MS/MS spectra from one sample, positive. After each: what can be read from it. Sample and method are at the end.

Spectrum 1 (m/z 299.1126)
strong (>30%): 197.0810 [C10H13O4+ (C4H6O3 lost)] 281.1021 [C14H17O6+ (H2O lost)]
medium (5-30%): 183.0654 [C9H11O4+ (C5H8O3 lost)] 198.0843 299.1125 [precursor]
weak (<5%): 123.1169 169.0858 [C9H13O3+ (C5H6O4 lost)] 202.1077 259.0584 282.1058
Identity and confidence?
Ion C14H19O7+, likely [M+H]+ of C14H18O7; structure open. (p = 0.98). It comes off at 3.1 min.
Ranked candidates for C14H18O7 [M+H]+: 0.10 COc1cc(C(C)(O)C(O)C(C)=CC(=O)O)oc(=O)c1C (in silico) | 0.90 none of these

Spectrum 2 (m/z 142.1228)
strong (>30%): 60.0447 [C2H6NO+ (C6H10 lost)] 142.1227 [precursor]
medium (5-30%): 55.0546 [C4H7+ (C4H9NO lost)] 83.0855 [C6H11+ (C2H5NO lost)] 125.0234
weak (<5%): 81.0699 83.0492 95.0856 97.0284 97.0649 97.1012 113.9638 120.0236
Annotation?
Ion C8H16NO+, likely [M+H]+ of C8H15NO; structure open. (p = 0.93). It comes off at 2.8 min.
Ranked candidates for C8H15NO [M+H]+: 0.47 N-Cyclohexylacetamide, CC(=O)NC1CCCCC1 | 0.53 none of these

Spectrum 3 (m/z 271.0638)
strong (>30%): 95.0492 [C6H7O+ (C6H8O4S lost)] 137.0598 [C8H9O2+ (C4H6O3S lost)] 165.0547 [C9H9O3+ (C3H6O2S lost)] 179.0703 [C10H11O3+ (C2H4O2S lost)] 271.0637 [precursor]
medium (5-30%): 67.0544 [C5H7+] 81.0336 [C5H5O+ (C7H10O4S lost)] 91.0543 [C7H7+ (C5H8O5S lost)] 105.0700 [C8H9+ (C4H6O5S lost)] 109.0649 [C7H9O+ (C5H6O4S lost)] 119.0493 [C8H7O+ (C4H8O4S lost)] 133.0650 [C9H9O+ (C3H6O4S lost)] 151.0755 [C9H11O2+ (C3H4O3S lost)] 183.0476 [C9H11O2S+ (C3H4O3 lost)]
Annotation?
Ion formula C12H15O5S+; adduct and structure open. (p = 0.96). It comes off at 2.9 min.

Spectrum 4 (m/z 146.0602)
strong (>30%): 118.0651 [C8H8N+ (CO lost)] 146.0600 [precursor]
medium (5-30%): 91.0542 [C7H7+ (C2HNO lost)] 119.0685
weak (<5%): 119.0855
Identity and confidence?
Ion formula C9H8NO+; adduct and structure open. (p = 1.00). It comes off at 3.1 min.

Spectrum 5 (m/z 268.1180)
strong (>30%): 177.0547 [C10H9O3+ (C3H9NO2 lost)] 268.1183 [precursor]
medium (5-30%): 81.0700 [C6H9+ (C7H9NO5 lost)] 86.0601 [C4H8NO+ (C9H10O4 lost)] 98.0602 [C5H8NO+ (C8H10O4 lost)] 121.0648 [C8H9O+ (C5H9NO4 lost)] 123.1169 [C9H15+ (C4H3NO5 lost)] 136.0619 139.0391 [C7H7O3+ (C6H11NO2 lost)] 149.0599 [C9H9O2+ (C4H9NO3 lost)] 191.0704 [C11H11O3+ (C2H7NO2 lost)] 194.0813 [C10H12NO3+ (C3H6O2 lost)] 202.1077 [C9H16NO4+ (C4H2O lost)] 222.1121 [C12H16NO3+ (CH2O2 lost)]
Identity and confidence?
Ion formula C13H18NO5+; adduct and structure open. (p = 0.96). It comes off at 3.0 min.

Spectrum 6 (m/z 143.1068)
strong (>30%): 69.0336 [C4H5O+ (C4H10O lost)] 71.0492 [C4H7O+ (C4H8O lost)] 83.0491 [C5H7O+ (C3H8O lost)] 125.0961 [C8H13O+ (H2O lost)]
medium (5-30%): 55.0546 [C4H7+ (C4H8O2 lost)] 67.0544 [C5H7+ (C3H8O2 lost)] 79.0543 [C6H7+ (C2H8O2 lost)] 81.0699 [C6H9+ (C2H6O2 lost)] 97.1012 [C7H13+ (CH2O2 lost)] 98.0601 107.0855 [C8H11+ (2 H2O lost)] 120.0235 125.0234 143.1068 [precursor]
What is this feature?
Ion formula C8H15O2+; adduct and structure open. (p = 0.98). It comes off at 3.1 min.

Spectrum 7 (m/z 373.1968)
strong (>30%): 218.1388 [C10H20NO4+ (C7H9NO3 lost)] 253.1548 [C13H21N2O3+ (C4H8O4 lost)] 373.1969 [precursor]
medium (5-30%): 72.0808 [C4H10N+] 84.0808 [C5H10N+] 116.1070 [C6H14NO+] 146.0813 [C6H12NO3+] 147.0653 [C6H11O4+] 181.1701 [C11H21N2+ (C6H8O7 lost)] 200.1282 [C10H18NO3+ (C7H11NO4 lost)] 225.1599 [C12H21N2O2+ (C5H8O5 lost)] 246.1337 [C11H20NO5+ (C6H9NO2 lost)] 345.2019 [C16H29N2O6+ (CO lost)] 355.1861 [C17H27N2O6+ (H2O lost)]
Best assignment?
Ion C17H29N2O7+, likely [M+H]+ of C17H28N2O7; structure open. (p = 0.84). It comes off at 3.1 min.

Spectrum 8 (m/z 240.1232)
strong (>30%): 136.0758 [C8H10NO+ (C4H8O3 lost)] 137.0598 [C8H9O2+ (C4H9NO2 lost)] 198.1126 [C10H16NO3+ (C2H2O lost)] 240.1232 [precursor]
medium (5-30%): 60.0447 [C2H6NO+ (C10H12O3 lost)] 109.0649 [C7H9O+ (C5H9NO3 lost)] 121.0649 [C8H9O+ (C4H9NO3 lost)] 135.0806 [C9H11O+ (C3H7NO3 lost)] 153.0910 [C9H13O2+ (C3H5NO2 lost)] 154.0862 [C8H12NO2+ (C4H6O2 lost)] 163.0753 [C10H11O2+ (C2H7NO2 lost)] 180.1020 [C10H14NO2+ (C2H4O2 lost)] 181.0860 [C10H13O3+ (C2H5NO lost)] 199.1160
Annotation?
Ion formula C12H18NO4+; adduct and structure open. (p = 0.94). It comes off at 2.9 min.

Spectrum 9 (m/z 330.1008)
strong (>30%): 108.0809 [C7H10N+] 116.1071 [C6H14NO+] 150.0915 [C9H12NO+ (C5H8O5S lost)] 330.1008 [precursor]
medium (5-30%): 81.0700 [C6H9+] 102.9850 [C3H3O2S+] 109.0649 [C7H9O+] 123.1169 [C9H15+] 126.0915 [C7H12NO+] 133.0650 [C9H9O+ (C5H11NO5S lost)] 144.9956 [C5H5O3S+ (C9H15NO3 lost)] 161.0598 [C10H9O2+ (C4H11NO4S lost)] 179.0704 [C10H11O3+ (C4H9NO3S lost)] 196.0970 [C10H14NO3+ (C4H6O3S lost)]
Identity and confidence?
Ion formula probably C14H20NO6S+. This ion alone may not settle the call. (p = 0.86). It comes off at 2.9 min.

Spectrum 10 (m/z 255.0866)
strong (>30%): 99.0442 [C5H7O2+ (C7H8O4 lost)] 139.0391 [C7H7O3+ (C5H8O3 lost)]
medium (5-30%): 97.0649 [C6H9O+ (C6H6O5 lost)] 121.0285 [C7H5O2+ (C5H10O4 lost)] 159.0654 [C7H11O4+ (C5H4O2 lost)] 177.0548 [C10H9O3+ (C2H6O3 lost)] 191.1069 219.1018
weak (<5%): 137.0235 173.0962 181.0497 183.1018 209.1160 237.1119
Identity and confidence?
Ion formula C12H15O6+; adduct and structure open. (p = 0.97). It comes off at 2.9 min.

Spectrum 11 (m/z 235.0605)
strong (>30%): 189.0548 [C11H9O3+ (CH2O2 lost)] 217.0498 [C12H9O4+ (H2O lost)]
medium (5-30%): 217.0853 218.0531 235.0600 [precursor]
weak (<5%): 190.0585 195.0654
Identity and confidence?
Ion C12H11O5+, likely [M+H]+ of C12H10O5; structure open. (p = 0.94). It comes off at 3.0 min.
Ranked candidates for C12H10O5 [M+H]+: 0.12 Cc1cc(=O)c2c(CC(=O)O)cc(O)cc2o1 | 0.08 Anhydrobrazilic Acid, COc1ccc2c(=O)c(CC(=O)O)coc2c1 | 0.04 6-acetyl-5,7-dihydroxy-2-methylchromen-4-one, CC(=O)c1c(O)cc2oc(C)cc(=O)c2c1O | 0.76 none of these

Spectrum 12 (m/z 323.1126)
strong (>30%): 99.0441 [C5H7O2+] 151.0391 [C8H7O3+ (C8H12O4 lost)] 263.0552 [C13H11O6+ (C3H8O lost)] 305.1021 [C16H17O6+ (H2O lost)] 323.1123 [precursor]
medium (5-30%): 153.0547 [C8H9O3+ (C8H10O4 lost)] 165.0546 [C9H9O3+ (C7H10O4 lost)] 205.0857 [C12H13O3+ (C4H6O4 lost)] 207.0653 [C11H11O4+ (C5H8O3 lost)] 219.0653 [C12H11O4+ (C4H8O3 lost)] 221.0448 [C11H9O5+ (C5H10O2 lost)] 259.0967 [C15H15O4+ (CH2O2 + H2O lost)] 277.1069 [C15H17O5+ (CH2O2 lost)] 287.0914 [C16H15O5+ (2 H2O lost)]
Best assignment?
Ion formula C16H19O7+; adduct and structure open. (p = 1.00). It comes off at 2.9 min.

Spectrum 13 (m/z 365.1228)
strong (>30%): 97.0285 [C5H5O2+] 177.0547 [C10H9O3+ (C8H12O5 lost)] 195.0654 [C10H11O4+ (C8H10O4 lost)] 365.1228 [precursor]
medium (5-30%): 135.0078 189.0549 [C11H9O3+ (C7H12O5 lost)] 191.0341 [C10H7O4+ (C8H14O4 lost)] 191.0704 [C11H11O3+ (C7H10O5 lost)] 205.0498 [C11H9O4+ (C7H12O4 lost)] 207.0652 [C11H11O4+ (C7H10O4 lost)] 233.0810 [C13H13O4+ (C5H8O4 lost)] 251.0915 [C13H15O5+ (C5H6O3 lost)] 329.1019 [C18H17O6+ (2 H2O lost)] 347.1120 [C18H19O7+ (H2O lost)]
What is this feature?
Ion formula probably C18H21O8+. (p = 0.86). It comes off at 3.0 min.

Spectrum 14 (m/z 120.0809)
strong (>30%): 91.0543 [C7H7+ (CH3N lost)] 120.0809 [precursor]
medium (5-30%): 65.0388 [C5H5+ (C3H5N lost)] 92.0576 93.0336 93.0699 [C7H9+ (HCN lost)] 103.0543 [C8H7+ (NH3 lost)]
weak (<5%): 53.0390 [C4H5+ (C4H5N lost)] 55.0182 61.0110 79.0543 [C6H7+ (C2H3N lost)] 92.0495 [C6H6N+ (C2H4 lost)] 95.0491 111.0440
Identity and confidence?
Ion formula C8H10N+; adduct and structure open. (p = 1.00). It comes off at 2.8 min.

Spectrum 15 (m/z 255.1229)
strong (>30%): 83.0128 [C4H3O2+ (C9H16O3 lost)] 99.0442 [C5H7O2+ (C8H12O3 lost)] 139.0391 [C7H7O3+ (C6H12O2 lost)] 193.0861 [C11H13O3+ (C2H6O2 lost)] 195.1017 [C11H15O3+ (C2H4O2 lost)] 219.1017 [C13H15O3+ (2 H2O lost)] 237.1119 [C13H17O4+ (H2O lost)] 255.1227 [precursor]
medium (5-30%): 97.0649 [C6H9O+ (C7H10O4 lost)] 109.0649 [C7H9O+ (C6H10O4 lost)] 113.0598 [C6H9O2+ (C7H10O3 lost)] 121.0285 [C7H5O2+ (C6H14O3 lost)] 163.0754 [C10H11O2+ (C3H8O3 lost)] 167.0704 [C9H11O3+ (C4H8O2 lost)]
Annotation?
Ion C13H19O5+, likely [M+H]+ of C13H18O5; structure open. (p = 0.96). It comes off at 3.0 min.
Ranked candidates for C13H18O5 [M+H]+: 0.11 CC(=CC(C)(O)C(C)O)c1cc(O)c(C)c(=O)o1 (in silico) | 0.89 none of these

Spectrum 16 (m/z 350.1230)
strong (>30%): 121.0285 [C7H5O2+] 286.1075 [C16H16NO4+ (CH2O2 + H2O lost)] 290.1022 [C15H16NO5+ (C2H4O2 lost)] 308.1129 [C15H18NO6+ (C2H2O lost)] 332.1130 [C17H18NO6+ (H2O lost)] 350.1236 [precursor]
medium (5-30%): 81.0700 [C6H9+] 95.0492 [C6H7O+] 164.0344 [C8H6NO3+ (C9H14O4 lost)] 206.0449 [C10H8NO4+ (C7H12O3 lost)] 232.0604 [C12H10NO4+ (C5H10O3 lost)] 268.0973 [C16H14NO3+ (CH6O4 lost)] 272.0919 [C15H14NO4+ (C2H6O3 lost)] 314.1025 [C17H16NO5+ (2 H2O lost)]
Identity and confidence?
Ion C17H20NO7+, likely [M+H]+ of C17H19NO7; structure open. (p = 0.94). It comes off at 2.9 min.

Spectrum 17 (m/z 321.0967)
strong (>30%): 97.0285 [C5H5O2+] 151.0390 [C8H7O3+ (C8H10O4 lost)] 207.0652 [C11H11O4+ (C5H6O3 lost)] 321.0959 [precursor]
medium (5-30%): 165.0546 [C9H9O3+ (C7H8O4 lost)] 205.0496 [C11H9O4+ (C5H8O3 lost)] 206.0573 233.0808 [C13H13O4+ (C3H4O3 lost)] 285.0757 [C16H13O5+ (2 H2O lost)] 303.0862 [C16H15O6+ (H2O lost)]
weak (<5%): 69.0336 152.0423 201.0546 205.0858 [C12H13O3+ (C4H4O4 lost)]
Identity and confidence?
Ion C16H17O7+, likely [M+H]+ of C16H16O7; structure open. (p = 0.87). It comes off at 3.1 min.

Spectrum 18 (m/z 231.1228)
strong (>30%): 107.0855 [C8H11+ (C3H8O5 lost)] 109.1012 [C8H13+ (C3H6O5 lost)] 149.0961 [C10H13O+ (CH6O4 lost)] 177.0910 [C11H13O2+ (3 H2O lost)]
medium (5-30%): 81.0699 [C6H9+ (C5H10O5 lost)] 93.0699 [C7H9+ (C4H10O5 lost)] 113.0597 [C6H9O2+ (C5H10O3 lost)] 121.1012 [C9H13+ (C2H6O5 lost)] 135.0804 [C9H11O+ (C2H8O4 lost)] 139.0754 [C8H11O2+ (C3H8O3 lost)] 151.1117 [C10H15O+ (CH4O4 lost)] 167.1067 [C10H15O2+ (CH2O2 + H2O lost)] 195.1016 [C11H15O3+ (2 H2O lost)] 213.0657
Annotation?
Ion C11H19O5+, likely [M+H]+ of C11H18O5; structure open. (p = 0.91). It comes off at 3.1 min.

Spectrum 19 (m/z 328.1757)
strong (>30%): 168.1384 [C10H18NO+ (C6H8O5 lost)] 214.1438 [C11H20NO3+ (C5H6O3 lost)] 328.1756 [precursor]
medium (5-30%): 86.0965 [C5H12N+] 97.0285 [C5H5O2+] 98.0965 [C6H12N+] 101.0598 [C5H9O2+] 116.1070 [C6H14NO+] 126.0914 [C7H12NO+] 132.1020 [C6H14NO2+ (C10H12O4 lost)] 144.1020 [C7H14NO2+ (C9H12O4 lost)] 186.1490 [C10H20NO2+ (C6H6O4 lost)] 215.1473 282.1701 [C15H24NO4+ (CH2O2 lost)]
Identity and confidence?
Ion C16H26NO6+, likely [M+H]+ of C16H25NO6; structure open. Likely class: Carboxylic acids and derivatives. (p = 0.96). It comes off at 3.1 min.

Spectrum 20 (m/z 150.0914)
strong (>30%): 150.0913 [precursor]
medium (5-30%): 95.0855 [C7H11+ (C2HNO lost)] 105.0699 [C8H9+ (CH3NO lost)] 106.0651 [C7H8N+ (C2H4O lost)] 107.0855 [C8H11+ (HNCO lost)] 122.0964 [C8H12N+ (CO lost)] 133.0648 [C9H9O+ (NH3 lost)]
weak (<5%): 67.0544 [C5H7+ (C4H5NO lost)] 79.0543 [C6H7+ (C3H5NO lost)] 93.0699 [C7H9+ (C2H3NO lost)] 95.0491 [C6H7O+ (C3H5N lost)] 105.0335 [C7H5O+ (C2H7N lost)] 121.0648 [C8H9O+ (CH3N lost)] 123.0804 [C8H11O+ (HCN lost)]
What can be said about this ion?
Ion formula C9H12NO+; adduct and structure open. (p = 0.99). It comes off at 3.1 min.

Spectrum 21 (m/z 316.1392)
strong (>30%): 182.0813 [C9H12NO3+ (C5H10O4 lost)] 316.1396 [precursor]
medium (5-30%): 86.0964 [C5H12N+] 102.0914 [C5H12NO+] 116.1070 [C6H14NO+] 123.1169 [C9H15+ (C5H7NO7 lost)] 149.0598 [C9H9O2+ (C5H13NO5 lost)] 157.1335 166.0862 [C9H12NO2+ (C5H10O5 lost)] 212.0920 [C10H14NO4+ (C4H8O3 lost)] 242.1024 [C11H16NO5+ (C3H6O2 lost)] 256.1181 [C12H18NO5+ (C2H4O2 lost)] 272.1493 [C13H22NO5+ (CO2 lost)] 298.1288 [C14H20NO6+ (H2O lost)]
What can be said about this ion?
Ion formula C14H22NO7+; adduct and structure open. (p = 0.99). It comes off at 2.8 min.

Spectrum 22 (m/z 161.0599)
strong (>30%): 105.0700 [C8H9+ (C2O2 lost)] 133.0649 [C9H9O+ (CO lost)] 161.0598 [precursor]
medium (5-30%): 79.0543 [C6H7+ (C4H2O2 lost)] 91.0543 [C7H7+ (C3H2O2 lost)] 115.0543 [C9H7+ (CH2O2 lost)] 117.0700 [C9H9+ (CO2 lost)] 119.0492 [C8H7O+ (C2H2O lost)]
weak (<5%): 55.0182 [C3H3O+ (C7H6O lost)] 103.0543 [C8H7+ (C2H2O2 lost)] 106.0733 120.0446 120.0807 134.0683
What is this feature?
Ion formula C10H9O2+; adduct and structure open. (p = 1.00). It comes off at 3.1 min.

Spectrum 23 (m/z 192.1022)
strong (>30%): 192.1019 [precursor]
medium (5-30%): 148.0758 [C9H10NO+ (C2H4O lost)] 174.0551
weak (<5%): 123.0442 [C7H7O2+ (C4H7N lost)] 131.0857 [C10H11+ (CH3NO2 lost)] 133.1013 [C10H13+ (CHNO2 lost)] 136.0758 [C8H10NO+ (C3H4O lost)] 145.1012 147.0441 [C9H7O2+ (C2H7N lost)] 150.0914 [C9H12NO+ (C2H2O lost)] 151.0390 151.0753 [C9H11O2+ (C2H3N lost)] 165.0547 174.0909 [C11H12NO+ (H2O lost)]
What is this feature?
Ion formula C11H14NO2+; adduct and structure open. (p = 1.00). It comes off at 3.0 min.

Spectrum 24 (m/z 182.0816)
strong (>30%): 121.0649 [C8H9O+ (CH3NO2 lost)] 122.0601 [C7H8NO+ (C2H4O2 lost)]
medium (5-30%): 80.0495 [C5H6N+ (C4H6O3 lost)] 85.0285 [C4H5O2+ (C5H7NO lost)] 93.0700 [C7H9+ (C2H3NO3 lost)] 113.0234 [C5H5O3+ (C4H7N lost)] 113.9638 135.0806 140.0707 [C7H10NO2+ (C2H2O lost)] 164.0698 [C9H10NO2+ (H2O lost)] 165.0910 182.0819 [precursor]
weak (<5%): 123.0442 [C7H7O2+ (C2H5NO lost)] 123.0635
Identity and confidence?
Ion C9H12NO3+, likely [M+H]+ of C9H11NO3; structure open. (p = 0.96). It comes off at 3.0 min.

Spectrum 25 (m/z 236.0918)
strong (>30%): 236.0917 [precursor]
medium (5-30%): 97.0285 [C5H5O2+ (C7H9NO2 lost)] 109.0285 [C6H5O2+ (C6H9NO2 lost)] 123.0077 139.0390 [C7H7O3+ (C5H7NO lost)] 149.0598 [C9H9O2+ (C3H5NO2 lost)] 162.0913 [C10H12NO+ (C2H2O3 lost)] 177.0547 [C10H9O3+ (C2H5NO lost)] 190.0861 [C11H12NO2+ (CH2O2 lost)] 191.0941 [C11H13NO2+•] 192.1019 [C11H14NO2+ (CO2 lost)] 195.0654 [C10H11O4+ (C2H3N lost)]
weak (<5%): 121.0285 [C7H5O2+ (C5H9NO2 lost)] 152.0706 [C8H10NO2+ (C4H4O2 lost)]
What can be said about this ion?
Ion formula C12H14NO4+; adduct and structure open. (p = 0.99). It comes off at 2.8 min.

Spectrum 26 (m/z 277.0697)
strong (>30%): 175.0391 [C10H7O3+ (C4H6O3 lost)] 259.0604 [C14H11O5+ (H2O lost)] 277.0705 [precursor]
medium (5-30%): 56.9651 203.0686 213.0071 217.0488 [C12H9O4+ (C2H4O2 lost)] 231.0654 [C13H11O4+ (CH2O2 lost)] 232.0970 235.0603 [C12H11O5+ (C2H2O lost)] 236.0636 260.0640
weak (<5%): 81.0700 [C6H9+ (C8H4O6 lost)] 123.1169
Annotation?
Ion C14H13O6+, likely [M+H]+ of C14H12O6; structure open. (p = 0.96). It comes off at 3.1 min.

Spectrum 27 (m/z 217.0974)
strong (>30%): 100.0394 [C4H6NO2+ (C8H7N lost)] 175.0867 [C10H11N2O+ (C2H2O lost)]
medium (5-30%): 72.0445 [C3H6NO+ (C9H7NO lost)] 118.0652 [C8H8N+ (C4H5NO2 lost)] 130.0652 [C9H8N+ (C3H5NO2 lost)] 157.0761 [C10H9N2+ (C2H4O2 lost)] 158.0602 [C10H8NO+ (C2H5NO lost)] 189.0548 199.0864 [C12H11N2O+ (H2O lost)]
weak (<5%): 99.0442 [C5H7O2+ (C7H6N2 lost)] 171.0918 [C11H11N2+ (CH2O2 lost)] 176.0901 177.0547 181.0860
What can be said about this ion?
Ion formula C12H13N2O2+; adduct and structure open. Likely class: Indoles and derivatives. (p = 1.00). It comes off at 3.0 min.

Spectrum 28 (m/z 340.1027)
strong (>30%): 219.0654 [C12H11O4+ (C3H7NO4 lost)] 263.0553 [C13H11O6+ (C2H7NO2 lost)] 305.0658 [C15H13O7+ (H2O + NH3 lost)] 323.0764 [C15H15O8+ (NH3 lost)]
medium (5-30%): 116.0707 193.0977 221.0446 [C11H9O5+ (C4H9NO3 lost)] 264.0585 306.0690
weak (<5%): 70.0653 191.0706 [C11H11O3+ (C4H7NO5 lost)] 193.0498 [C10H9O4+ (C5H9NO4 lost)] 197.1288 261.0764
What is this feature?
Ion formula C15H18NO8+; adduct and structure open. (p = 1.00). It comes off at 3.0 min.

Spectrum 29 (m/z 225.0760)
strong (>30%): 179.0704 [C10H11O3+ (CH2O2 lost)]
medium (5-30%): 119.0857 [C9H11+ (C2H2O5 lost)] 123.0805 [C8H11O+ (C3H2O4 lost)] 137.0599 [C8H9O2+ (C3H4O3 lost)] 152.0706 164.1069 165.0548 [C9H9O3+ (C2H4O2 lost)] 165.0907 179.1056 180.1010 182.1177 183.1007 207.0656 [C11H11O4+ (H2O lost)] 207.1003
Best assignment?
Ion C11H13O5+, likely [M+H]+ of C11H12O5; structure open. (p = 0.91). It comes off at 2.9 min.

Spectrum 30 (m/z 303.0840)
strong (>30%): 205.0472 [C9H10NaO4+ (C5H6O2 lost)] 206.0549 [C9H11NaO4+•] 303.0838 [precursor]
medium (5-30%): 113.0597 [C6H9O2+ (C8H7NaO4 lost)] 163.0365 [C7H8NaO3+ (C7H8O3 lost)]
weak (<5%): 207.0583
Annotation?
Ion C14H16NaO6+, likely [M+Na]+ of C14H16O6; structure open. (p = 0.99). It comes off at 3.1 min.
Ranked candidates for C14H16O6 [M+Na]+: 0.14 COc1cc(C(C)(O)C2OC(=O)C=C2C)oc(=O)c1C (in silico) | 0.04 COC1=CC(=O)OC2(C)C1C1C(OC)=CC(=O)OC12C | 0.82 none of these

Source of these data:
Species: Alternaria
MS platform: Q Exactive
Material: fungal culture extract
Method: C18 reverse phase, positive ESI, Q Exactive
Extract: ethyl acetate
Time: 3 weeks
Dataset: Chemical and Genetic Fungal Diversity
Keywords: LCMS, ALTERNARIA
